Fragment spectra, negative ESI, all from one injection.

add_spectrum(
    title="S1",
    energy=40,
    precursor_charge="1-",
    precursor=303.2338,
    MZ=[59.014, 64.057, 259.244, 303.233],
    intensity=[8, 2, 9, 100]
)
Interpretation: The ion is C20H31O2-. Likely class: Fatty Acyls. Possibly formed in the source. Retention time: 915 s.
Fragment ions: 303.233: C20H31O2- precursor; 259.244: C19H31- (loss of CO2); 59.014: C2H3O2-

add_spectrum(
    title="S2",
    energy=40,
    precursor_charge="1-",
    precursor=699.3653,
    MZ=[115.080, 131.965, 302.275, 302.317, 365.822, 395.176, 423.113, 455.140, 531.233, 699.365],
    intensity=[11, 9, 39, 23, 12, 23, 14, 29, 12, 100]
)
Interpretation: Formula C40H47F3N6O2 ([M-H]-), rings plus double bonds: 19. No structure assigned. Retention time: 917 s.
Fragment ions: 699.365: C40H46F3N6O2- precursor; 455.140: C28H18F3N2O-; 423.113: C27H14F3N2-; 395.176: C24H22F3N2-

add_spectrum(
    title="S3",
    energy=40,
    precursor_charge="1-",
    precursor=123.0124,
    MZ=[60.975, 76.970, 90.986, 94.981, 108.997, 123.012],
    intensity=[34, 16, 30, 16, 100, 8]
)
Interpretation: Tentative composition C3H7O3S-. Retention time: 922 s.
Fragment ions: 123.012: C3H7O3S- precursor; 108.997: C2H5O3S- (loss of CH2); 94.981: CH3O3S- (loss of C2H4); 90.986: C2H3O2S- (loss of CH4O); 76.970: CHO2S- (loss of C2H6O); 60.975: CHOS- (loss of C2H6O2)

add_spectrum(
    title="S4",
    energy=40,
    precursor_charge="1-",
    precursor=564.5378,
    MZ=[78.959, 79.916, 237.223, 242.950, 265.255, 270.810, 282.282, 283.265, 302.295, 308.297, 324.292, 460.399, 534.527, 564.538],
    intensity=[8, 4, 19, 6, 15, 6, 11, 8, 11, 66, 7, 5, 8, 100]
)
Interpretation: [M-H]- of C36H71NO3. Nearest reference: Cer 36:1;O2; the fit is partial. Class: ceramide. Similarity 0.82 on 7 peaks. Retention time: 923 s.
Fragment ions: 564.538: C36H70NO3- precursor; 534.527: C35H68NO2- (loss of CH2O); 324.292: C20H38NO2-; 308.297: C20H38NO-; 283.265: C18H35O2-; 282.282: C18H36NO-; 265.255: C18H33O-; 237.223: C16H29O-

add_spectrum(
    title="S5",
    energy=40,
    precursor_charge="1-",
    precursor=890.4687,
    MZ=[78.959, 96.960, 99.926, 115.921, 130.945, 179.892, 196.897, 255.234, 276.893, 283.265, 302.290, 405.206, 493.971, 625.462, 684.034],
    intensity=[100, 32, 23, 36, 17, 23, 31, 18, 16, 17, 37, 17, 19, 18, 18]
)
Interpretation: No annotation. Retention time: 923 s.

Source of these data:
Source: Mus musculus
MS platform: Thermo Q Exactive HF hybrid Orbitrap
Study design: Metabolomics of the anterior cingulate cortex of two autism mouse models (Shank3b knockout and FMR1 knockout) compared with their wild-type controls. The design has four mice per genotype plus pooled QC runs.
Genotype: Shank3b knockout
Material: anterior cingulate cortex
Sample metadata: sample source: Anterior Cingulate Cortex; treatment: KO; chromatography: Reversed phase; Thermo Hypersil GOLD aQ (100 x 2.1mm,1.9um)
Title: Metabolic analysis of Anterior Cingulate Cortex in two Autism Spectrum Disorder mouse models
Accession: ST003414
